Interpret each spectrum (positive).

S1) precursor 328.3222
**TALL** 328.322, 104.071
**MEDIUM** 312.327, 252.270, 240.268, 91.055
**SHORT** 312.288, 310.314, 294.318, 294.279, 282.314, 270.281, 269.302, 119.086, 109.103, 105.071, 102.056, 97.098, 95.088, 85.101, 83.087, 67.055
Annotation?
The ion is C20H42NO2+. (p = 0.97). It comes off at 415 s.
Fragment ions: 328.322 C20H42NO2+ (precursor); 270.281 C17H36NO+ (loss of C3H6O); 252.270 C17H34N+ (loss of C3H8O2); 119.086 C9H11+; 109.103 C8H13+; 104.071 C4H10NO2+; 102.056 C4H8NO2+; 91.055 C7H7+; 85.101 C6H13+; 83.087 C6H11+; 67.055 C5H7+

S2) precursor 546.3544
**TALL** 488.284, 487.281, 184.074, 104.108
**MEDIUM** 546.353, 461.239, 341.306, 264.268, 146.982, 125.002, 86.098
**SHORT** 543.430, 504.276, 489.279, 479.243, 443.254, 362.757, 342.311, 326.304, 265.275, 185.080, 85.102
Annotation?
[M+Na]+ of C26H54NO7P. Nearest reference: LPC 18:0; the fit is partial. The spectrum gives chain length, not branching or attachment site. (lysophosphatidylcholine). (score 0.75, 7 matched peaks). It comes off at 440 s.
Fragment ions: 546.353 C26H54NNaO7P+ (precursor); 487.281 C23H45NaO7P+ (loss of C3H9N); 443.254 C21H41NaO6P+ (loss of C5H13NO); 341.306 C21H41O3+; 146.982 C2H5NaO4P+; 104.108 C5H14NO+

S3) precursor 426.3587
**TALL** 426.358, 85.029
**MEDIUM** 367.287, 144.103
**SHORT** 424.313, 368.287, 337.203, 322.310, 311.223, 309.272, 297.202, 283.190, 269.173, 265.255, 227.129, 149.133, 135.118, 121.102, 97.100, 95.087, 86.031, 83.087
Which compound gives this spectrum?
acylcarnitine; CAR 18:1; C25H47NO4; [M+H]+. Double-bond position and branching are not determined. It comes off at 416 s.
Fragment ions: 426.358 C25H48NO4+ (precursor); 367.287 C22H39O4+ (loss of C3H9N); 311.223 C18H31O4+ (loss of C7H17N); 144.103 C7H14NO2+; 85.029 C4H5O2+

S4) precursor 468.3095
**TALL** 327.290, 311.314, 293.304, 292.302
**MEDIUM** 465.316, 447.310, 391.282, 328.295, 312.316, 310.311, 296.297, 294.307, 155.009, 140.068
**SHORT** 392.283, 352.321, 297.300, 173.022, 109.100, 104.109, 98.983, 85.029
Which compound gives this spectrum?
LPE 17:0, C22H46NO7P, [M+H]+; lysophosphatidylethanolamine by its class-specific fragments. The spectrum gives chain length, not branching or attachment site. It comes off at 413 s.
Fragment ions: 327.290 C20H39O3+ (loss of C2H8NO4P); 310.311 C20H40NO+ (loss of C2H7O6P); 296.297 C19H38NO+ (loss of C3H9O6P); 292.302 C20H38N+ (loss of C2H9O7P); 85.029 C4H5O2+

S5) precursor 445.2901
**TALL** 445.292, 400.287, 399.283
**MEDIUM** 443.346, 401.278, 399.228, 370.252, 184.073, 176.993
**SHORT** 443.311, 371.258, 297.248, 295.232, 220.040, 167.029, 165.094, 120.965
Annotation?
Unknown. It comes off at 494 s.

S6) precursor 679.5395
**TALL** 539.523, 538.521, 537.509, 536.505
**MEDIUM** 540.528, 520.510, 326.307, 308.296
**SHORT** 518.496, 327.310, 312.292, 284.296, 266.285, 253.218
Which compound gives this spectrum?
[M+H]+ of PE-Cer 34:0;O3, C36H75N2O7P. (p = 0.97). It comes off at 566 s.
Fragment ions: 538.521 C34H68NO3+ (loss of C2H8NO4P); 536.505 C34H66NO3+ (loss of C2H10NO4P); 520.510 C34H66NO2+ (loss of C2H10NO5P); 326.307 C20H40NO2+; 312.292 C19H38NO2+; 308.296 C20H38NO+

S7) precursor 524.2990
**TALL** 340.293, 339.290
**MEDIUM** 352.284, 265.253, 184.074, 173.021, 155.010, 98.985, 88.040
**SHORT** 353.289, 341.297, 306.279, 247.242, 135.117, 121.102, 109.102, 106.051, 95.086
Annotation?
[M+H]+ of C24H46NO9P. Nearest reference: LPS 18:1; the fit is partial. Double-bond position and branching are not determined. Class: lysophosphatidylserine. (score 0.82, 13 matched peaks). It comes off at 401 s.
Fragment ions: 352.284 C21H38NO3+ (loss of C3H9O6P); 339.290 C21H39O3+ (loss of C3H8NO6P); 265.253 C18H33O+; 173.021 C3H10O6P+; 155.010 C3H8O5P+; 121.102 C9H13+; 109.102 C8H13+; 106.051 C3H8NO3+; 98.985 H4O4P+; 88.040 C3H6NO2+

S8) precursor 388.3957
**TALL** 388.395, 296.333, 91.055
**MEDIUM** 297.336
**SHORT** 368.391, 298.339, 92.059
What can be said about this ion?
N-Benzyldimethylstearyl ammonium, CCCCCCCCCCCCCCCCCC[N+](C)(C)Cc1ccccc1 or a close isomer (C27H50N, [M]+). Class: Benzene and substituted derivatives. (p = 0.96). It comes off at 484 s.
Fragment ions: 388.395 C27H50N+ (precursor); 296.333 C20H42N+ (loss of C7H8); 91.055 C7H7+
Chance of each structure for C27H50N [M]+: N-Benzyldimethylstearyl ammonium, CCCCCCCCCCCCCCCCCC[N+](C)(C)Cc1ccccc1: 0.96; none of these: 0.04

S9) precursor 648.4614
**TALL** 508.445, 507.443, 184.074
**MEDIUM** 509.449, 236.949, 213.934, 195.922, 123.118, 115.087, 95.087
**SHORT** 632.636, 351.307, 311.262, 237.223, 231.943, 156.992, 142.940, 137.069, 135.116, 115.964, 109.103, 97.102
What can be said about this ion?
The ion is C34H67NO8P+. Class: Glycerophospholipids. (p = 1.00). It comes off at 563 s.
Fragment ions: 507.443 C32H59O4+ (loss of C2H8NO4P); 237.223 C16H29O+; 184.074 C5H15NO4P+; 123.118 C9H15+; 95.087 C7H11+

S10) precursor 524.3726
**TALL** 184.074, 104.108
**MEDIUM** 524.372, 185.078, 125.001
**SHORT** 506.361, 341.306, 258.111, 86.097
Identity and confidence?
[M+H]+ of LPC 18:0, C26H54NO7P (rule-based lipid annotation). It comes off at 440 s.
Fragment ions: 524.372 C26H55NO7P+ (precursor); 506.361 C26H53NO6P+ (loss of H2O); 341.306 C21H41O3+ (loss of C5H14NO4P); 184.074 C5H15NO4P+; 125.001 C2H6O4P+; 104.108 C5H14NO+; 86.097 C5H12N+

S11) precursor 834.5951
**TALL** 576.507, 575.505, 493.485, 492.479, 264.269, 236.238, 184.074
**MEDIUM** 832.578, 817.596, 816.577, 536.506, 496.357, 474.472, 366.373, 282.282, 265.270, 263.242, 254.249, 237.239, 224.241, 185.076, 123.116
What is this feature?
Unassigned. It comes off at 537 s.

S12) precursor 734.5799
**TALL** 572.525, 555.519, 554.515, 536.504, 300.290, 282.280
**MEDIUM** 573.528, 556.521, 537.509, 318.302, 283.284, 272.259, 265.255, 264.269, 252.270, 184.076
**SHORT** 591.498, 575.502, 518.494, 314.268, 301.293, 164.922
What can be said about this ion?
Ion C40H80NO10+, likely [M+H]+ of C40H79NO10; structure open. Class: Sphingolipids. (p = 0.96). It comes off at 561 s.
Fragment ions: 572.525 C34H70NO5+ (loss of C6H10O5); 554.515 C34H68NO4+ (loss of C6H12O6); 536.504 C34H66NO3+ (loss of C6H14O7); 318.302 C18H40NO3+; 300.290 C18H38NO2+; 282.280 C18H36NO+; 272.259 C16H34NO2+; 264.269 C18H34N+; 252.270 C17H34N+; 184.076 C12H10NO+

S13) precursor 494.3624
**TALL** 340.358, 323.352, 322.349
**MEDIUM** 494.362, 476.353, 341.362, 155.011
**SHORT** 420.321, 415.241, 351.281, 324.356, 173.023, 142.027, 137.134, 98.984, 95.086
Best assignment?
Lipid LPE O-20:1 (C25H52NO6P, [M+H]+), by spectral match. The chain is known only by its carbons and double bonds. Class: ether lysophosphatidylethanolamine. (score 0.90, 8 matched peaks). It comes off at 481 s.
Fragment ions: 494.362 C25H53NO6P+ (precursor); 476.353 C25H51NO5P+ (loss of H2O); 340.358 C22H46NO+ (loss of C3H7O5P); 322.349 C22H44N+ (loss of C3H9O6P); 155.011 C3H8O5P+

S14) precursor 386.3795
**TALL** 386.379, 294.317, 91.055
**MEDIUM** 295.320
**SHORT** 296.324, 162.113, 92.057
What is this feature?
The ion is C27H48N+. Class: Benzene and substituted derivatives. (p = 1.00). It comes off at 460 s.
Fragment ions: 386.379 C27H48N+ (precursor); 294.317 C20H40N+ (loss of C7H8); 91.055 C7H7+
Chance of each structure: benzyl-dimethyl-[(Z)-octadec-9-enyl]azanium, CCCCCCCCC=CCCCCCCCC[N+](C)(C)Cc1ccccc1 as [M]+: 0.47; N-benzylicos-11-en-1-amine, CCCCCCCCC=CCCCCCCCCCCNCc1ccccc1 as [M+H]+: 0.05; none of these: 0.48

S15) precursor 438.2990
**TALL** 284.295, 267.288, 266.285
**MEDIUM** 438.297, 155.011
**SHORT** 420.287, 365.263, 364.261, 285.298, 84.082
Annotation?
C21H44NO6P, seen as [M+H]+: LPE O-16:1. Double-bond position and branching are not determined. Compound class: ether lysophosphatidylethanolamine. It comes off at 405 s.
Fragment ions: 438.297 C21H45NO6P+ (precursor); 364.261 C18H39NO4P+ (loss of C3H6O2); 284.295 C18H38NO+ (loss of C3H7O5P); 266.285 C18H36N+ (loss of C3H9O6P); 155.011 C3H8O5P+; 84.082 C5H10N+

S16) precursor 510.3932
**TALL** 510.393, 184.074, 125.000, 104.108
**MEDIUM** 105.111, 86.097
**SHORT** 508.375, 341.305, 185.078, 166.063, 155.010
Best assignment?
[M+H]+ of LPC O-18:0, C26H56NO6P; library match, given at the level the spectrum supports. (ether lysophosphatidylcholine). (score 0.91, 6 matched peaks). It comes off at 456 s.
Fragment ions: 510.393 C26H57NO6P+ (precursor); 184.074 C5H15NO4P+; 166.063 C5H13NO3P+; 125.000 C2H6O4P+; 104.108 C5H14NO+; 86.097 C5H12N+

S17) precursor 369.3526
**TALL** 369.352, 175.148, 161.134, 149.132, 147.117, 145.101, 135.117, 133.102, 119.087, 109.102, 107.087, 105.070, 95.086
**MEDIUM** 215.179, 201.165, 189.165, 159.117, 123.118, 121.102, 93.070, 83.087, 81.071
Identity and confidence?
The ion is C27H45+. Class: Steroids and steroid derivatives. (p = 1.00). It comes off at 526 s.
Fragment ions: 369.352 C27H45+ (precursor); 201.165 C15H21+ (loss of C12H24); 189.165 C14H21+ (loss of C13H24); 175.148 C13H19+ (loss of C14H26); 161.134 C12H17+; 159.117 C12H15+; 149.132 C11H17+; 147.117 C11H15+; 145.101 C11H13+; 135.117 C10H15+; 133.102 C10H13+; 123.118 C9H15+; 121.102 C9H13+; 119.087 C9H11+; 109.102 C8H13+; 107.087 C8H11+; 105.070 C8H9+; 95.086 C7H11+; 93.070 C7H9+; 83.087 C6H11+; 81.071 C6H9+

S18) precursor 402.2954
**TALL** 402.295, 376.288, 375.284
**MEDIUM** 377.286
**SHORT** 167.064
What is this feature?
No confident match or formula. It comes off at 558 s.

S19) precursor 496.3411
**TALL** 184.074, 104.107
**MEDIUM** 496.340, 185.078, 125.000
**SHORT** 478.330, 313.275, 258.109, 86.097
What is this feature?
[M+H]+ of LPC 16:0, C24H50NO7P (rule-based lipid annotation). The spectrum gives chain length, not branching or attachment site. It comes off at 402 s.
Fragment ions: 496.340 C24H51NO7P+ (precursor); 184.074 C5H15NO4P+; 125.000 C2H6O4P+; 104.107 C5H14NO+; 86.097 C5H12N+

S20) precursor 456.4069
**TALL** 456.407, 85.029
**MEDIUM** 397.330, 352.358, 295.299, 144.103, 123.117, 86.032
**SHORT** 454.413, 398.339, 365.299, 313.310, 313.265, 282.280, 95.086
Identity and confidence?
Level 3: CAR 20:0 | C27H53NO4 | [M+H]+. The spectrum gives chain length, not branching or attachment site. It comes off at 478 s.
Fragment ions: 456.407 C27H54NO4+ (precursor); 352.358 C23H46NO+ (loss of C4H8O3); 313.310 C20H41O2+ (loss of C7H13NO2); 282.280 C18H36NO+ (loss of C9H18O3); 144.103 C7H14NO2+; 123.117 C9H15+; 95.086 C7H11+; 85.029 C4H5O2+

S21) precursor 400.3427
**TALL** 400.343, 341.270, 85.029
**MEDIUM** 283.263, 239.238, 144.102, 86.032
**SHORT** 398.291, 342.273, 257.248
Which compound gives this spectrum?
acylcarnitine; CAR 16:0; C23H45NO4; [M+H]+. The spectrum gives chain length, not branching or attachment site. It comes off at 408 s.
Fragment ions: 400.343 C23H46NO4+ (precursor); 341.270 C20H37O4+ (loss of C3H9N); 283.263 C18H35O2+ (loss of C5H11NO2); 239.238 C16H31O+ (loss of C7H15NO3); 144.102 C7H14NO2+; 85.029 C4H5O2+

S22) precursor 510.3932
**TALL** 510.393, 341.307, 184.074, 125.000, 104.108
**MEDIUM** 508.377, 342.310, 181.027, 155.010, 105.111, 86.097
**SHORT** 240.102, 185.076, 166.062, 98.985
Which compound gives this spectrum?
[M+H]+ of C26H56NO6P. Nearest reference: LPC O-18:0; the fit is partial. The spectrum gives chain length, not branching or attachment site. Compound class: ether lysophosphatidylcholine. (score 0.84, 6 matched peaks). It comes off at 453 s.
Fragment ions: 510.393 C26H57NO6P+ (precursor); 184.074 C5H15NO4P+; 166.062 C5H13NO3P+; 125.000 C2H6O4P+; 104.108 C5H14NO+; 98.985 H4O4P+; 86.097 C5H12N+

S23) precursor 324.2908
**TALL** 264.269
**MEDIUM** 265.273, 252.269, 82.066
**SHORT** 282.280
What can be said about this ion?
The ion is C20H38NO2+. Class: Sphingolipids. (p = 1.00). It comes off at 428 s.
Fragment ions: 264.269 C18H34N+ (loss of C2H4O2); 252.269 C17H34N+ (loss of C3H4O2); 82.066 C5H8N+

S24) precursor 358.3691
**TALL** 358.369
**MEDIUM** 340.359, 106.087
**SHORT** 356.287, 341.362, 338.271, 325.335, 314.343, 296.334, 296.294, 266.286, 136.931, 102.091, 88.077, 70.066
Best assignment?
The ion is C22H48NO2+. (p = 1.00). It comes off at 425 s.
Fragment ions: 358.369 C22H48NO2+ (precursor); 340.359 C22H46NO+ (loss of H2O); 314.343 C20H44NO+ (loss of C2H4O)

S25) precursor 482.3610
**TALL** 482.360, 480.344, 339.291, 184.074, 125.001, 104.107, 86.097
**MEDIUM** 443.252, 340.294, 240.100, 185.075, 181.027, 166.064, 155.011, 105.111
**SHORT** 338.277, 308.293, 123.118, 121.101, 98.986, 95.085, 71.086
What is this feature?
C24H52NO6P, [M+H]+: LPC O-16:0 or an isomer (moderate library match). Class: ether lysophosphatidylcholine. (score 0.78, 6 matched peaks). It comes off at 414 s.
Fragment ions: 482.360 C24H53NO6P+ (precursor); 184.074 C5H15NO4P+; 166.064 C5H13NO3P+; 125.001 C2H6O4P+; 104.107 C5H14NO+; 86.097 C5H12N+

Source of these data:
Source: Homo sapiens
Acquired on: maXis
Extract: methanol
Material: saliva
Time: time point 1
Treatment: before tooth brushing
Project: SEED - Saliva Metabolomics
